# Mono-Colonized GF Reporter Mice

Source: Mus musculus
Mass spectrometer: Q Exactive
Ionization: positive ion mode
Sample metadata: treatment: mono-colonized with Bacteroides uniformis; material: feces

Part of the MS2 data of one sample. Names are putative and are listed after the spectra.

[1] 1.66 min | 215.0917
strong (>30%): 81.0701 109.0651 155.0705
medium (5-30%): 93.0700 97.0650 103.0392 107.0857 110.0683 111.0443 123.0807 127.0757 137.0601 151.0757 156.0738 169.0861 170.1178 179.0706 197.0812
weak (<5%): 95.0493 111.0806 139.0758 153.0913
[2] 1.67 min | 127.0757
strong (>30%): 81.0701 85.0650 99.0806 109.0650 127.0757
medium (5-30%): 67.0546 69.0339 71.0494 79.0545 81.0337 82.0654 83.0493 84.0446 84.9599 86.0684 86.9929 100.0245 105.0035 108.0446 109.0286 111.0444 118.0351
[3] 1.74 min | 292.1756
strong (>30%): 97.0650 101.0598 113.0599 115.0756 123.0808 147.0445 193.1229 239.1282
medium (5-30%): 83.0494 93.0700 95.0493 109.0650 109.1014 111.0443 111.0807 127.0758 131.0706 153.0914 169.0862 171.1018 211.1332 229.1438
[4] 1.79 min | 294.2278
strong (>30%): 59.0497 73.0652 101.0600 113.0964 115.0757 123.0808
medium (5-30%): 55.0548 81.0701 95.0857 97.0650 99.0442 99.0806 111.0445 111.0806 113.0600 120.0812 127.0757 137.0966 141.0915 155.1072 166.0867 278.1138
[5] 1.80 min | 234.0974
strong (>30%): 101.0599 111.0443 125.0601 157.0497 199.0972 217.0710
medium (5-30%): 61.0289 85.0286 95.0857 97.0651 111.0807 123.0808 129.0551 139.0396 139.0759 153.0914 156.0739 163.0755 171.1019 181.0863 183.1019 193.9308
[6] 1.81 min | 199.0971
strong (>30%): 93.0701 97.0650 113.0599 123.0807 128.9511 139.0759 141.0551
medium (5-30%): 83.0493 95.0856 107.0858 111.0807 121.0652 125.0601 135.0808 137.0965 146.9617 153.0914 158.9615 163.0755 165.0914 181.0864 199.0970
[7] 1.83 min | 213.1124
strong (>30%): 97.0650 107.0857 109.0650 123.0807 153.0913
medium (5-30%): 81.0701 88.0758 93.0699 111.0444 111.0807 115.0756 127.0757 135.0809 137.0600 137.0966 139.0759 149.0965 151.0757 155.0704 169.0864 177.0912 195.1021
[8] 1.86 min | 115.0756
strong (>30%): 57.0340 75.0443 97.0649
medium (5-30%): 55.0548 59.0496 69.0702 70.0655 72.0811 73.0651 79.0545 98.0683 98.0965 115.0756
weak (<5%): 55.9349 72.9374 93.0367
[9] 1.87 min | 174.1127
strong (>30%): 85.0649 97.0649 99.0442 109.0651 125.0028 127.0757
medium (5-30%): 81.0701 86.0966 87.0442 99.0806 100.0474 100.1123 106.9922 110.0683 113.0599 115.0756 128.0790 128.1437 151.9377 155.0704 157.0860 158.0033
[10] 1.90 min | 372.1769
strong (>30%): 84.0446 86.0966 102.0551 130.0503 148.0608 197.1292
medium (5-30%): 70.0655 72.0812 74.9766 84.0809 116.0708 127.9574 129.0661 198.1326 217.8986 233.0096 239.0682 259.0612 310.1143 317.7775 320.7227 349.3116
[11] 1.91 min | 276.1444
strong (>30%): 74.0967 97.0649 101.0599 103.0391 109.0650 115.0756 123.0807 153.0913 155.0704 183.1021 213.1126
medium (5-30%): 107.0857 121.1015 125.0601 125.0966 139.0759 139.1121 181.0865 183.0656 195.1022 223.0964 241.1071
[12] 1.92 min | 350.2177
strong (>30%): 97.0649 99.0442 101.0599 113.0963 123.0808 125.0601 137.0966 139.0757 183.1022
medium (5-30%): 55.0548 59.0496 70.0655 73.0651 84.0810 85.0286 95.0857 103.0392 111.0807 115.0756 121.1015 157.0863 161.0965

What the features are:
1 (215.0917): Ion formula C10H15O5+; adduct and structure open.
Peak formulas, by exact mass: 81.0701: C6H9+; 93.0700: C7H9+; 95.0493: C6H7O+; 97.0650: C6H9O+; 103.0392: C4H7O3+; 107.0857: C8H11+; 109.0651: C7H9O+; 111.0443: C6H7O2+; 111.0806: C7H11O+; 127.0757: C7H11O2+ (C3H4O3 lost); 137.0601: C8H9O2+ (C2H6O3 lost); 139.0758: C8H11O2+ (C2H4O3 lost); 151.0757: C9H11O2+ (CH2O2 + H2O lost); 153.0913: C9H13O2+ (CH2O3 lost); 155.0705: C8H11O3+ (C2H4O2 lost); 169.0861: C9H13O3+ (CH2O2 lost); 179.0706: C10H11O3+ (2 H2O lost); 197.0812: C10H13O4+ (H2O lost)
2 (127.0757): Ion formula C7H11O2+; adduct and structure open.
Peak formulas, by exact mass: 67.0546: C5H7+ (C2H4O2 lost); 69.0339: C4H5O+ (C3H6O lost); 71.0494: C4H7O+ (C3H4O lost); 79.0545: C6H7+ (CH4O2 lost); 81.0337: C5H5O+ (C2H6O lost); 81.0701: C6H9+ (CH2O2 lost); 83.0493: C5H7O+ (C2H4O lost); 85.0650: C5H9O+ (C2H2O lost); 99.0806: C6H11O+ (CO lost); 109.0650: C7H9O+ (H2O lost); 111.0444: C6H7O2+ (CH4 lost); 127.0757: C7H11O2+ precursor
3 (292.1756): Tentative composition C13H26NO6+.
Peak formulas, by exact mass: 83.0494: C5H7O+; 93.0700: C7H9+; 95.0493: C6H7O+; 97.0650: C6H9O+; 101.0598: C5H9O2+; 109.0650: C7H9O+; 109.1014: C8H13+; 111.0443: C6H7O2+; 111.0807: C7H11O+; 113.0599: C6H9O2+; 115.0756: C6H11O2+; 127.0758: C7H11O2+; 131.0706: C6H11O3+; 147.0445: C9H7O2+; 153.0914: C9H13O2+; 171.1018: C9H15O3+; 193.1229: C12H17O2+ (CH9NO4 lost); 211.1332: C12H19O3+ (CH7NO3 lost); 229.1438: C12H21O4+ (CH5NO2 lost); 239.1282: C13H19O4+ (2 H2O + NH3 lost)
4 (294.2278): Ion formula C14H32NO5+; adduct and structure open.
Peak formulas, by exact mass: 55.0548: C4H7+; 59.0497: C3H7O+; 73.0652: C4H9O+; 81.0701: C6H9+; 95.0857: C7H11+; 97.0650: C6H9O+; 99.0442: C5H7O2+; 99.0806: C6H11O+; 101.0600: C5H9O2+; 111.0445: C6H7O2+; 111.0806: C7H11O+; 113.0600: C6H9O2+; 113.0964: C7H13O+; 115.0757: C6H11O2+; 127.0757: C7H11O2+; 141.0915: C8H13O2+; 155.1072: C9H15O2+
5 (234.0974): C9H16NO6+; most likely C9H12O6 as [M+NH4]+. No structure assigned.
Peak formulas, by exact mass: 61.0289: C2H5O2+; 85.0286: C4H5O2+; 95.0857: C7H11+; 97.0651: C6H9O+; 101.0599: C5H9O2+; 111.0443: C6H7O2+; 111.0807: C7H11O+; 125.0601: C7H9O2+; 129.0551: C6H9O3+; 139.0396: C7H7O3+ (C2H9NO3 lost); 139.0759: C8H11O2+ (CH5NO4 lost); 157.0497: C7H9O4+ (C2H7NO2 lost); 217.0710: C9H13O6+ (NH3 lost)
6 (199.0971): Tentative composition C10H15O4+.
Peak formulas, by exact mass: 83.0493: C5H7O+; 93.0701: C7H9+; 95.0856: C7H11+; 97.0650: C6H9O+; 107.0858: C8H11+ (C2H4O4 lost); 111.0807: C7H11O+ (C3H4O3 lost); 113.0599: C6H9O2+ (C4H6O2 lost); 121.0652: C8H9O+ (C2H6O3 lost); 125.0601: C7H9O2+ (C3H6O2 lost); 135.0808: C9H11O+ (CH2O2 + H2O lost); 139.0759: C8H11O2+ (C2H4O2 lost); 141.0551: C7H9O3+ (C3H6O lost); 153.0914: C9H13O2+ (CH2O2 lost); 163.0755: C10H11O2+ (2 H2O lost); 181.0864: C10H13O3+ (H2O lost); 199.0970: C10H15O4+ precursor
7 (213.1124): Ion formula C11H17O4+; adduct and structure open.
Peak formulas, by exact mass: 81.0701: C6H9+; 93.0699: C7H9+; 97.0650: C6H9O+; 107.0857: C8H11+; 109.0650: C7H9O+; 111.0444: C6H7O2+; 111.0807: C7H11O+; 115.0756: C6H11O2+ (C5H6O2 lost); 127.0757: C7H11O2+ (C4H6O2 lost); 135.0809: C9H11O+ (C2H6O3 lost); 137.0600: C8H9O2+ (C3H8O2 lost); 139.0759: C8H11O2+ (C3H6O2 lost); 149.0965: C10H13O+ (CH2O2 + H2O lost); 151.0757: C9H11O2+ (C2H6O2 lost); 153.0913: C9H13O2+ (C2H4O2 lost); 155.0704: C8H11O3+ (C3H6O lost); 169.0864: C9H13O3+ (C2H4O lost); 177.0912: C11H13O2+ (2 H2O lost); 195.1021: C11H15O3+ (H2O lost)
8 (115.0756): Precursor ion composition C6H11O2+; no structure assigned. Possibly an in-source product of 4.
Peak formulas, by exact mass: 55.0548: C4H7+ (C2H4O2 lost); 57.0340: C3H5O+ (C3H6O lost); 59.0496: C3H7O+ (C3H4O lost); 69.0702: C5H9+ (CH2O2 lost); 73.0651: C4H9O+ (C2H2O lost); 75.0443: C3H7O2+ (C3H4 lost); 79.0545: C6H7+ (2 H2O lost); 97.0649: C6H9O+ (H2O lost); 115.0756: C6H11O2+ precursor
9 (174.1127): Ion formula C8H16NO3+; adduct and structure open.
Peak formulas, by exact mass: 81.0701: C6H9+ (C2H7NO3 lost); 85.0649: C5H9O+ (C3H7NO2 lost); 87.0442: C4H7O2+ (C4H9NO lost); 97.0649: C6H9O+ (C2H7NO2 lost); 99.0442: C5H7O2+ (C3H9NO lost); 99.0806: C6H11O+ (C2H5NO2 lost); 109.0651: C7H9O+ (CH7NO2 lost); 113.0599: C6H9O2+ (C2H7NO lost); 115.0756: C6H11O2+ (C2H5NO lost); 127.0757: C7H11O2+ (CH5NO lost); 157.0860: C8H13O3+ (NH3 lost)
10 (372.1769): C16H26N3O7+; most likely C16H25N3O7 as [M+H]+. No structure assigned. Class: Polypeptides.
Possible structures (probability): CC(C)CC(NC(=O)C1CCC(=O)N1)C(=O)NC(CCC(=O)O)C(=O)O as [M+H]+ (in silico): 0.15; Glu-Leu-Glu, CC(C)CC(NC(=O)C(N)CCC(=O)O)C(=O)NC(CCC(=O)O)C(=O)O as [M+H-H2O]+: 0.10; none of these: 0.75
Peak formulas, by exact mass: 70.0655: C4H8N+; 72.0812: C4H10N+; 84.0446: C4H6NO+; 84.0809: C5H10N+; 86.0966: C5H12N+; 102.0551: C4H8NO2+; 116.0708: C5H10NO2+; 129.0661: C5H9N2O2+; 130.0503: C5H8NO3+; 148.0608: C5H10NO4+; 197.1292: C10H17N2O2+
11 (276.1444): Ion formula C12H22NO6+; adduct and structure open.
Peak formulas, by exact mass: 97.0649: C6H9O+; 101.0599: C5H9O2+; 103.0391: C4H7O3+; 107.0857: C8H11+; 109.0650: C7H9O+; 115.0756: C6H11O2+; 125.0601: C7H9O2+; 125.0966: C8H13O+; 139.0759: C8H11O2+; 139.1121: C9H15O+; 153.0913: C9H13O2+; 155.0704: C8H11O3+; 181.0865: C10H13O3+ (C2H9NO3 lost); 183.0656: C9H11O4+ (C3H11NO2 lost); 183.1021: C10H15O3+ (C2H7NO3 lost); 195.1022: C11H15O3+ (CH7NO3 lost); 213.1126: C11H17O4+ (CH5NO2 lost); 223.0964: C12H15O4+ (2 H2O + NH3 lost); 241.1071: C12H17O5+ (H2O + NH3 lost)
12 (350.2177): C16H32NO7+; most likely C16H28O7 as [M+NH4]+. No structure assigned.
Peak formulas, by exact mass: 55.0548: C4H7+; 59.0496: C3H7O+; 73.0651: C4H9O+; 85.0286: C4H5O2+; 95.0857: C7H11+; 97.0649: C6H9O+; 99.0442: C5H7O2+; 101.0599: C5H9O2+; 103.0392: C4H7O3+; 111.0807: C7H11O+; 113.0963: C7H13O+; 115.0756: C6H11O2+; 125.0601: C7H9O2+; 139.0757: C8H11O2+; 157.0863: C8H13O3+; 161.0965: C11H13O+; 183.1022: C10H15O3+
